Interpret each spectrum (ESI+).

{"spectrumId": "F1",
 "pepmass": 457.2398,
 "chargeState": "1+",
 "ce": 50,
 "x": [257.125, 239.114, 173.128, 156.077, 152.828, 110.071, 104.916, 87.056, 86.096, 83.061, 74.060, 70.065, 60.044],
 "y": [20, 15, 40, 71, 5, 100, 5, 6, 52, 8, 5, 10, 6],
 "ion": ["C10H17N4O4+", "C10H15N4O3+", "C8H17N2O2+", "C6H10N3O2+", "", "C5H8N3+", "", "C3H7N2O+", "C5H12N+", "C4H7N2+", "C3H8NO+", "C4H8N+", "C2H6NO+"]}
Assignment: C19H33N6O7+; most likely C19H32N6O7 as [M+H]+. No structure assigned. Elutes at 10.2 min.
Ranked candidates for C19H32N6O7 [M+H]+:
  CC(C)CC(NC(=O)C(N)CO)C(=O)NC(C(=O)NC(Cc1cnc[nH]1)C(=O)O)C(C)O (in silico), p=7%
  CCC(C)C(NC(=O)C(N)CO)C(=O)NC(C(=O)NC(Cc1cnc[nH]1)C(=O)O)C(C)O (in silico), p=6%
  none of these, p=87%

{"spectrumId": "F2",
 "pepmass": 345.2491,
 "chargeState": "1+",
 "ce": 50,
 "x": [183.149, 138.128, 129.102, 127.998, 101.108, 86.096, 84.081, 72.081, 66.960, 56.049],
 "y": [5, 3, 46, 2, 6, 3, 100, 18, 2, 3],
 "ion": ["C10H19N2O+", "", "C6H13N2O+", "", "C5H13N2+", "", "C5H10N+", "C4H10N+", "", ""]}
Assignment: C16H33N4O4+; most likely C16H32N4O4 as [M+H]+. No structure assigned. Elutes at 10.2 min.
Ranked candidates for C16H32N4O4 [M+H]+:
  Lys-Val-Val, CC(C)C(NC(=O)C(NC(=O)C(N)CCCCN)C(C)C)C(=O)O, p=30%
  Val-Lys-Val, CC(C)C(N)C(=O)NC(CCCCN)C(=O)NC(C(=O)O)C(C)C, p=4%
  none of these, p=66%

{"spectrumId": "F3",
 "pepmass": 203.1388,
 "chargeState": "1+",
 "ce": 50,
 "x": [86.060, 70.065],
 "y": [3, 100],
 "ion": ["", "C4H8N+"]}
Assignment: The ion is C9H19N2O3+. Elutes at 10.1 min.

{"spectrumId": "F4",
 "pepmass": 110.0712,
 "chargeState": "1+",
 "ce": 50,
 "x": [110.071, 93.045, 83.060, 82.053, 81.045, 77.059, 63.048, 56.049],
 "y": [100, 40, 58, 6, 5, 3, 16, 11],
 "ion": ["precursor", "C5H5N2+", "C4H7N2+", "", "C4H5N2+", "", "", "C3H6N+"]}
Assignment: The ion is C5H8N3+. Possibly formed in the source. Elutes at 10.2 min.

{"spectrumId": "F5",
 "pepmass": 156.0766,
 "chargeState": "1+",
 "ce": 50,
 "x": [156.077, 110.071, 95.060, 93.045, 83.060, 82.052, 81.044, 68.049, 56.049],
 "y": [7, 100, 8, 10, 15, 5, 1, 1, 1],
 "ion": ["precursor", "C5H8N3+ histidine immonium", "C5H7N2+", "C5H5N2+", "C4H7N2+", "", "C4H5N2+", "C4H6N+", "C3H6N+"]}
Assignment: [M+H]+ of histidine (C6H9N3O2); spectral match. n1c[nH]c(CC(N)C(=O)O)c1. Elutes at 10.3 min.

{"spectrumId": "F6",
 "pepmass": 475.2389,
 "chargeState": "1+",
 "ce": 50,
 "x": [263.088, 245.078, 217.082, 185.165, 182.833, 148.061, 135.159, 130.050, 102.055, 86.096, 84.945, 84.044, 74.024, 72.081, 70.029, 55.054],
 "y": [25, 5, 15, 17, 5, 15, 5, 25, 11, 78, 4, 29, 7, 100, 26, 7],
 "ion": ["C9H15N2O7+", "", "C8H13N2O5+", "C10H21N2O+", "", "C5H10NO4+", "", "C5H8NO3+", "C4H8NO2+", "C5H12N+", "", "C4H6NO+", "C2H4NO2+", "C4H10N+", "C3H4NO+", "C4H7+"]}
Assignment: C20H35N4O9+; most likely C20H34N4O9 as [M+H]+. No structure assigned. Elutes at 10.0 min.

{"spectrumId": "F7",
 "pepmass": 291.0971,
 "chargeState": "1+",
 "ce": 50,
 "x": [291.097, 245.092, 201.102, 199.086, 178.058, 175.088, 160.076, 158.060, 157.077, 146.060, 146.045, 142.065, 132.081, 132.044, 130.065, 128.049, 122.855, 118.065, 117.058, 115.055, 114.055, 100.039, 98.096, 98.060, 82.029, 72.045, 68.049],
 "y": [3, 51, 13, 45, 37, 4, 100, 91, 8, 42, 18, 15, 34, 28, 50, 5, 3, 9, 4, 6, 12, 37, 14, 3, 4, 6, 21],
 "ion": ["precursor", "C13H13N2O3+", "C12H13N2O+", "C12H11N2O+", "", "", "C10H10NO+", "C10H8NO+", "C10H9N2+", "C9H8NO+", "C5H8NO4+", "C10H8N+", "C9H10N+", "C8H6NO+", "C9H8N+", "C9H6N+", "", "C8H8N+", "", "C9H7+", "C5H8NO2+", "C4H6NO2+", "", "", "", "C3H6NO+", "C4H6N+"]}
Assignment: The ion is C14H15N2O5+. Elutes at 10.1 min.

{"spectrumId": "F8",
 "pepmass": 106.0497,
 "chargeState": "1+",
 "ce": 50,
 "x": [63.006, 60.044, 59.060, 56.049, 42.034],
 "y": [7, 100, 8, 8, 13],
 "ion": ["", "C2H6NO+", "", "", "C2H4N+"]}
Assignment: C3H8NO3+; most likely C3H7NO3 as [M+H]+. No structure assigned. Elutes at 10.1 min.
Ranked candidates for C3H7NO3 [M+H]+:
  SERINE, NC(CO)C(=O)O, p=37%
  none of these, p=63%

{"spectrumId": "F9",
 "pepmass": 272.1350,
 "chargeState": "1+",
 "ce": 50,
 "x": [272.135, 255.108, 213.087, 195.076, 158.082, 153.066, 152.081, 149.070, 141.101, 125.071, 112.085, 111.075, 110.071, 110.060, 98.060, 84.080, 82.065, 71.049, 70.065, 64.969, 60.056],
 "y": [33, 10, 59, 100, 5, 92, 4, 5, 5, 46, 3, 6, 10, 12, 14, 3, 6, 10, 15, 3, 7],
 "ion": ["precursor", "C10H15N4O4+", "C9H13N2O4+", "C9H11N2O3+", "C7H12NO3+", "C7H9N2O2+", "C7H10N3O+", "", "C7H13N2O+", "C6H9N2O+", "", "", "C5H8N3+", "C6H8NO+", "C5H8NO+", "", "C5H8N+", "C4H7O+", "C4H8N+", "", ""]}
Assignment: C10H18N5O4+; most likely C10H17N5O4 as [M+H]+. No structure assigned. Elutes at 10.2 min.
Ranked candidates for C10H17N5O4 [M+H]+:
  cyclo(L-arginyl-aspartyl), N=C(N)NCCCC1NC(=O)C(CC(=O)O)NC1=O, p=39%
  none of these, p=61%

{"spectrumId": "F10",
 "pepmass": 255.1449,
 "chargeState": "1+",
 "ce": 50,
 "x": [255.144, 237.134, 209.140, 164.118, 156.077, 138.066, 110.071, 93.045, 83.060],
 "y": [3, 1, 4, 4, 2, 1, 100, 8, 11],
 "ion": ["precursor", "C11H17N4O2+", "C10H17N4O+", "C9H14N3+", "C6H10N3O2+", "C6H8N3O+", "C5H8N3+", "C5H5N2+", "C4H7N2+"]}
Assignment: Formula C11H18N4O3, ion [M+H]+. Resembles histidyl-dl-valine (C(C)(C)C(NC(=O)C(N)Cc1cnc[nH]1)C(=O)O) but not peak for peak; possibly an isomer. Elutes at 10.1 min.

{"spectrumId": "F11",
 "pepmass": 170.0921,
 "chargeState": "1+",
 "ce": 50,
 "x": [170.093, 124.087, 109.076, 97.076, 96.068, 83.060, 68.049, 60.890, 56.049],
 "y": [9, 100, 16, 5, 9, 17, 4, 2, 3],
 "ion": ["precursor", "C6H10N3+", "C6H9N2+", "C5H9N2+", "", "C4H7N2+", "C4H6N+", "", ""]}
Assignment: Level 2: 1-Methyl-L-histidine | C7H11N3O2 | [M+H]+ | Cn1cnc(CC(N)C(=O)O)c1 Alternative with the same formula: alpha-Methylhistidine (CC(N)(Cc1c[nH]cn1)C(=O)O). Elutes at 10.0 min.

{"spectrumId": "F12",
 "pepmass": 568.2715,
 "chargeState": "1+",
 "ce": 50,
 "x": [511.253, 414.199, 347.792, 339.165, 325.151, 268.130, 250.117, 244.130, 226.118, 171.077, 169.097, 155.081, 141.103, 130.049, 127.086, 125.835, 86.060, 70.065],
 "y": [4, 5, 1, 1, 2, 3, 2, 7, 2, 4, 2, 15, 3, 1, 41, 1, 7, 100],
 "ion": ["", "C17H28N5O7+", "", "", "", "", "", "", "", "", "", "C7H11N2O2+", "", "", "C6H11N2O+", "", "C4H8NO+", "C4H8N+"]}
Assignment: C24H38N7O9+; most likely C24H37N7O9 as [M+H]+. No structure assigned. Likely class: Polypeptides. Elutes at 10.2 min.
Ranked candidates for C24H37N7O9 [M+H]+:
  CC(NC(=O)C1CCCN1C(=O)CNC(=O)C1CC(O)CN1C(=O)C1CCCN1C(=O)CN)C(=O)NCC(=O)O (in silico), p=18%
  none of these, p=82%

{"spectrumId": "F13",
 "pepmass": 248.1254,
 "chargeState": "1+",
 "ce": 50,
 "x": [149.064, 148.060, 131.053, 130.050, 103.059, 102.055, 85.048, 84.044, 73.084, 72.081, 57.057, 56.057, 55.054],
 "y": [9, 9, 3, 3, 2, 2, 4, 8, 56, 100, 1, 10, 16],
 "ion": ["", "", "", "", "", "", "", "C4H6NO+", "", "C4H10N+", "", "", "C4H7+"]}
Assignment: The ion is C12H19NNaO3+. Another ion of the same compound would help confirm this. Elutes at 10.0 min.

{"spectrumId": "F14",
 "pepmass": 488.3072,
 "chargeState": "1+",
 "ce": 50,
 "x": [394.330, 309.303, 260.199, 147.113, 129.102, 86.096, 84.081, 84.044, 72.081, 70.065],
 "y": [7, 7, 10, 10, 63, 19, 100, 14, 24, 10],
 "ion": ["", "", "", "C6H15N2O2+", "C6H13N2O+", "C5H12N+", "C5H10N+", "C4H6NO+", "C4H10N+", "C4H8N+"]}
Assignment: C22H42N5O7+; most likely C22H41N5O7 as [M+H]+. No structure assigned. Elutes at 10.0 min.
Ranked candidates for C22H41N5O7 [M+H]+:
  CCC(C)C(NC(=O)C(NC(=O)C(CCC(=O)O)NC(=O)C(N)CCCCN)C(C)C)C(=O)O (in silico), p=7%
  CC(C)CC(NC(=O)C(NC(=O)C(CCC(=O)O)NC(=O)C(N)CCCCN)C(C)C)C(=O)O (in silico), p=4%
  none of these, p=89%

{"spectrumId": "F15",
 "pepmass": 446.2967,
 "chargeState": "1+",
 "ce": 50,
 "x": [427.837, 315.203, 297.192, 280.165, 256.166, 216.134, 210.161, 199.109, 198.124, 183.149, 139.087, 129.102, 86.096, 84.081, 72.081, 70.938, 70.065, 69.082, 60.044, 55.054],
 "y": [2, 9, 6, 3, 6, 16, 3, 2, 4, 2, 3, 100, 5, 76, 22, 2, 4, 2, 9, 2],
 "ion": ["", "C14H27N4O4+", "C14H25N4O3+", "", "C12H22N3O3+", "C9H18N3O3+", "", "", "", "", "", "C6H13N2O+", "C5H12N+", "C5H10N+", "C4H10N+", "", "", "", "C2H6NO+", ""]}
Assignment: C20H40N5O6+; most likely C20H39N5O6 as [M+H]+. No structure assigned. Elutes at 10.1 min.

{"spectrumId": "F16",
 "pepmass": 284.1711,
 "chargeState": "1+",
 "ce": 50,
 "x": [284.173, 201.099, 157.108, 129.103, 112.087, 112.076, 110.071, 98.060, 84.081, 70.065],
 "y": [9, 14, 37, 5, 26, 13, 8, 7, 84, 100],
 "ion": ["precursor", "C7H13N4O3+", "C6H13N4O+", "C6H13N2O+", "C5H10N3+", "C6H10NO+", "C5H8N3+", "C5H8NO+", "C5H10N+", "C4H8N+"]}
Assignment: The ion is C12H22N5O3+. Likely class: Carboxylic acids and derivatives. Elutes at 10.0 min.

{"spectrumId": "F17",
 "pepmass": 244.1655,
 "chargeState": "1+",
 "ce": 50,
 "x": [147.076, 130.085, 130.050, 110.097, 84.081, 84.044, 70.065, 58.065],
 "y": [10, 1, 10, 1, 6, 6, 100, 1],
 "ion": ["C5H11N2O3+", "", "C5H8NO3+", "", "C5H10N+", "C4H6NO+", "C4H8N+", ""]}
Assignment: The ion is C11H22N3O3+. Possibly formed in the source. Elutes at 10.1 min.

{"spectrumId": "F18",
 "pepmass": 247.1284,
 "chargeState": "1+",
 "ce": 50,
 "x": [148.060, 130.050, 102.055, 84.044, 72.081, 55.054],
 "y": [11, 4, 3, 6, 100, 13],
 "ion": ["C5H10NO4+", "C5H8NO3+", "C4H8NO2+", "C4H6NO+", "C4H10N+ valine immonium", "C4H7+"]}
Assignment: Neutral formula C10H18N2O5 ([M+H]+); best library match Val-Glu, SMILES CC(C)C(N)C(=O)NC(CCC(=O)O)C(=O)O. Elutes at 10.0 min.

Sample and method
Sample origin: Escherichia coli
Instrument: Thermo Orbitrap Exploris 240
Treatment: untreated growth control
Material: culture supernatant
Strain: clinical isolate
Time: 2 h
Run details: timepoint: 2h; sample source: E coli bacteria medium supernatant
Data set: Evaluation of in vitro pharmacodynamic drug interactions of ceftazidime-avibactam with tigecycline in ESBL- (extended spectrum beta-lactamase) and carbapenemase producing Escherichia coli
